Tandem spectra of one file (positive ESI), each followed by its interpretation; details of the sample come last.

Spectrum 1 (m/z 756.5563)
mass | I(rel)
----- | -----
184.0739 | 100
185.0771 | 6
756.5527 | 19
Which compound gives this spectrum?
phosphatidylcholine; PC 34:3; C42H78NO8P; [M+H]+. tR 9.9 min.

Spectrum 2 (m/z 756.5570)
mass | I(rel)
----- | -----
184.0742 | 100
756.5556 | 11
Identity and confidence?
Fragments are those of a phosphatidylcholine. Mass fits PC 34:3, C42H78NO8P, as [M+H]+. Sum composition; the individual chains are not resolved. tR 9.7 min.

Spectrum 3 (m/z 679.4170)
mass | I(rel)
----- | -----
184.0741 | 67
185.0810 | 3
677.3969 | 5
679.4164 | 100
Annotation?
Not annotated. tR 9.7 min.

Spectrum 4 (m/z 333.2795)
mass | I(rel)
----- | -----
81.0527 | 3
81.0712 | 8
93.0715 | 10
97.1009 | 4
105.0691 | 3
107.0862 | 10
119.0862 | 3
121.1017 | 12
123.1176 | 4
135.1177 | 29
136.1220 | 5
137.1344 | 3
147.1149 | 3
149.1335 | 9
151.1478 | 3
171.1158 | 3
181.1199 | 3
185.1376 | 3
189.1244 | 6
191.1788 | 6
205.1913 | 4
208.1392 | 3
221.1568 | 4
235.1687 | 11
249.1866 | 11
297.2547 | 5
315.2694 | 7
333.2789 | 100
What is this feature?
Fragments: 249.1866 C16H25O2+, 135.1177 C10H15+, 121.1017 C9H13+, 107.0862 C8H11+. Ion formula C22H37O2+; adduct and structure open. tR 10.2 min.

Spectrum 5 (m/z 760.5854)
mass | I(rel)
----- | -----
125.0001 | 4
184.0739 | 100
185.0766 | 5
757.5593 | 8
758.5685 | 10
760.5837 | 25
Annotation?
Peaks explained: 184.0739 C5H15NO4P+, 125.0001 C2H6O4P+. Fragments are those of a phosphatidylcholine. Mass fits PC 34:1, C42H82NO8P, as [M+H]+. tR 9.7 min.

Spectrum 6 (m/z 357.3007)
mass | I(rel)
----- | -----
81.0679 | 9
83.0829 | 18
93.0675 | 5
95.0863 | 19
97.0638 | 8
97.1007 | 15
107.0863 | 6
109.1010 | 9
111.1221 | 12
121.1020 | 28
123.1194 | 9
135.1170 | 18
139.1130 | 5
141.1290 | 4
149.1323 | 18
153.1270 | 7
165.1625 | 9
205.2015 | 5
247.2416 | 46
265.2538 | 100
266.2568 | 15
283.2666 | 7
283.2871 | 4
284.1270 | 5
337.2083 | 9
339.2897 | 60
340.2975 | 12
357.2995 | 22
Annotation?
Assigned ions: 339.2897 C21H39O3+, 265.2538 C18H33O+, 247.2416 C18H31+, 135.1170 C10H15+, 121.1020 C9H13+, 95.0863 C7H11+. C21H40O4, [M+H]+: MG 18:1 or an isomer (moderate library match). Double-bond position and branching are not determined. tR 9.6 min.

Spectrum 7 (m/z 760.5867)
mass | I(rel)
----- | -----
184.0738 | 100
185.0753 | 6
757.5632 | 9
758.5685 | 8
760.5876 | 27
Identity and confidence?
phosphatidylcholine; PC 34:1; C42H82NO8P; [M+H]+. Sum composition; the individual chains are not resolved. tR 9.6 min.

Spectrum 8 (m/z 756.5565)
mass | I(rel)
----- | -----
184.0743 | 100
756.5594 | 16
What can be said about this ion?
[M+H]+ of PC 34:3, C42H78NO8P (rule-based lipid annotation). tR 10.0 min.

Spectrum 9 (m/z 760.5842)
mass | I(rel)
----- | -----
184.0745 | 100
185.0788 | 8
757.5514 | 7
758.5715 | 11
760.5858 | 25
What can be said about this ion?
phosphatidylcholine; PC 34:1; C42H82NO8P; [M+H]+. Only the total of carbons and double bonds is known. tR 9.7 min.

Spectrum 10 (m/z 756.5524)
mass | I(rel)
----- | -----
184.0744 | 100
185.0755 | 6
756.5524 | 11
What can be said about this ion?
phosphatidylcholine; PC 34:3; C42H78NO8P; [M+H]+. Sum composition; the individual chains are not resolved. tR 10.1 min.

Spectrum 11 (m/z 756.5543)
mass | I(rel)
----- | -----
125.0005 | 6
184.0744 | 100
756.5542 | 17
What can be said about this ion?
Fragments: 184.0744 C5H15NO4P+, 125.0005 C2H6O4P+. PC 34:3, C42H78NO8P, [M+H]+; phosphatidylcholine by its class-specific fragments. tR 9.7 min.

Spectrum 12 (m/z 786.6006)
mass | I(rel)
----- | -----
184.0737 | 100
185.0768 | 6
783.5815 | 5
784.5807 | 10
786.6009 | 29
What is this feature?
Lipid: PC 36:2 (C44H84NO8P, [M+H]+). Only the total of carbons and double bonds is known. tR 10.2 min.

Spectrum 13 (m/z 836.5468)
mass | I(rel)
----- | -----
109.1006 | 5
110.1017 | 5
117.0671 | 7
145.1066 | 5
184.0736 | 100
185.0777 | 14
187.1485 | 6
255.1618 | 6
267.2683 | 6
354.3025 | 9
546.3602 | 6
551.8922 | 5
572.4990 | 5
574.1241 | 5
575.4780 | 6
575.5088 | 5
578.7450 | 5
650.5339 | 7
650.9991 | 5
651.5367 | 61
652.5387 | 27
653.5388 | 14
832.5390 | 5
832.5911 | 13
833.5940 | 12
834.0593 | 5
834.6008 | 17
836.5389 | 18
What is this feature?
Fragment formulas: 354.3025 C21H40NO3+, 267.2683 C18H35O+, 187.1485 C14H19+, 109.1006 C8H13+. Fragments are those of a phosphatidylserine. Mass fits PS 40:6, C46H78NO10P, as [M+H]+. Sum composition; the individual chains are not resolved. tR 9.9 min.

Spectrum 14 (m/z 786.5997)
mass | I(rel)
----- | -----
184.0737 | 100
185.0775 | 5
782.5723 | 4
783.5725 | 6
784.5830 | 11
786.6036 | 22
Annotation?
Level 3: PC 36:2 | C44H84NO8P | [M+H]+. Sum composition; the individual chains are not resolved. tR 10.2 min.

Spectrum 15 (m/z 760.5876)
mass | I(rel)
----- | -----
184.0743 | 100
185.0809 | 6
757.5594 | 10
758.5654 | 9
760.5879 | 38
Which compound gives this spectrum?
Assigned ions: 185.0809 C9H13O4+, 184.0743 C5H15NO4P+. Lipid: PC 34:1 (C42H82NO8P, [M+H]+). tR 9.8 min.

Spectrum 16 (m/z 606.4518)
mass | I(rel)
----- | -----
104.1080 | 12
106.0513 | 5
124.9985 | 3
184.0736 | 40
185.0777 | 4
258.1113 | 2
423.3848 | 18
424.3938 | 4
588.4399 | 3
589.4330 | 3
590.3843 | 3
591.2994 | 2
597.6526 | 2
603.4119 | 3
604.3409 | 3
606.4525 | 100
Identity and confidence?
Main product ions: 588.4399 C32H63NO6P+, 424.3938 C30H50N+, 423.3848 C27H51O3+, 258.1113 C8H21NO6P+, 184.0736 C5H15NO4P+, 104.1080 C5H14NO+. LPC 24:1, C32H64NO7P, [M+H]+; lysophosphatidylcholine by its class-specific fragments. Double-bond position and branching are not determined. tR 10.4 min.

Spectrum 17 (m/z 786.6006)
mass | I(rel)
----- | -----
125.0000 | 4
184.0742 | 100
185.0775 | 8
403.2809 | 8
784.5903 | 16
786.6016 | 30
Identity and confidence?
Peaks explained: 184.0742 C5H15NO4P+, 125.0000 C2H6O4P+. [M+H]+ of PC 36:2, C44H84NO8P (rule-based lipid annotation). Only the total of carbons and double bonds is known. tR 9.4 min.

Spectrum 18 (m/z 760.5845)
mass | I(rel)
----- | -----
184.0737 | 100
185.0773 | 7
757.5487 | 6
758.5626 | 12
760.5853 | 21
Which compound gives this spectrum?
[M+H]+ of PC 34:1, C42H82NO8P (rule-based lipid annotation). tR 9.6 min.

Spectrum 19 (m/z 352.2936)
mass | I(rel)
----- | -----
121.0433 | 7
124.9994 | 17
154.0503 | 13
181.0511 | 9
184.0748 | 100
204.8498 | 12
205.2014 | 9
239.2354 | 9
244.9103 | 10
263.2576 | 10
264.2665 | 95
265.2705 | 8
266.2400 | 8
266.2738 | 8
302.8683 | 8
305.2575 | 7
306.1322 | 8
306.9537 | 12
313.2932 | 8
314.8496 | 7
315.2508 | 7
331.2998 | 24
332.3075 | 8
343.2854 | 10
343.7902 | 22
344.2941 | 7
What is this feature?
Unknown. tR 10.1 min.

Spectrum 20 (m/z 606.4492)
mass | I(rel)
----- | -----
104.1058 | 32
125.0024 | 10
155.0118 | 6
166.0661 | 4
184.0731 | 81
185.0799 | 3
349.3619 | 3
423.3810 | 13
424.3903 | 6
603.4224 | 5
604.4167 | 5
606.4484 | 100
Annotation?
Fragments: 184.0731 C5H15NO4P+, 166.0661 C12H8N+, 155.0118 C3H8O5P+. Fragments are those of a lysophosphatidylcholine. Mass fits LPC 24:1, C32H64NO7P, as [M+H]+. Double-bond position and branching are not determined. tR 10.3 min.

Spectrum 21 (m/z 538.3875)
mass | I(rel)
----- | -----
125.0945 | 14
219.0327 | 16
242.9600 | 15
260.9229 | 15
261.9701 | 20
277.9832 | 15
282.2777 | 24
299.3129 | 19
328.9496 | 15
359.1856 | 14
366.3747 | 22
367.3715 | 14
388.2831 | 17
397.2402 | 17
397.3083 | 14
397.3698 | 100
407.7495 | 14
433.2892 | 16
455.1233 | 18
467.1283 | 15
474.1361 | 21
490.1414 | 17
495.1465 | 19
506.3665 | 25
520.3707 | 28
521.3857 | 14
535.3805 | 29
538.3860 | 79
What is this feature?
Peaks explained: 397.3698 C25H49O3+, 397.3083 C20H46O5P+, 366.3747 C24H48NO+. LPE 22:0, C27H56NO7P, [M+H]+; lysophosphatidylethanolamine by its class-specific fragments. Branching and the place of the chain on the backbone are not determined. tR 10.0 min.

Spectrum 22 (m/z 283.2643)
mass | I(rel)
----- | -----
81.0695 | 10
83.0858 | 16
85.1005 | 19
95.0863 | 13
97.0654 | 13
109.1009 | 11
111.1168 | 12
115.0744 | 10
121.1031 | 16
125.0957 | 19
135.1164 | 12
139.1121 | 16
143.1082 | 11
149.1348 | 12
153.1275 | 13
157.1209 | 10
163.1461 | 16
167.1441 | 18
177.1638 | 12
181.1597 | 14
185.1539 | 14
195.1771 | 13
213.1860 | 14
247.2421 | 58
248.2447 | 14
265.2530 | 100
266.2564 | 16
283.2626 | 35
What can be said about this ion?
Assigned ions: 265.2530 C18H33O+, 247.2421 C18H31+, 167.1441 C11H19O+, 125.0957 C8H13O+, 85.1005 C6H13+, 83.0858 C6H11+. Ion formula C18H35O2+; adduct and structure open. tR 10.2 min.

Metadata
Sample origin: Mus musculus
Mass spectrometer: maXis
Study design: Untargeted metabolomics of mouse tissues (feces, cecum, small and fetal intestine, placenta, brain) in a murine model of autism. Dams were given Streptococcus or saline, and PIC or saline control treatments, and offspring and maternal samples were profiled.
Material: fetal intestine
Treatment: control with PIC
Study: CalTech murine model autism study
Tags: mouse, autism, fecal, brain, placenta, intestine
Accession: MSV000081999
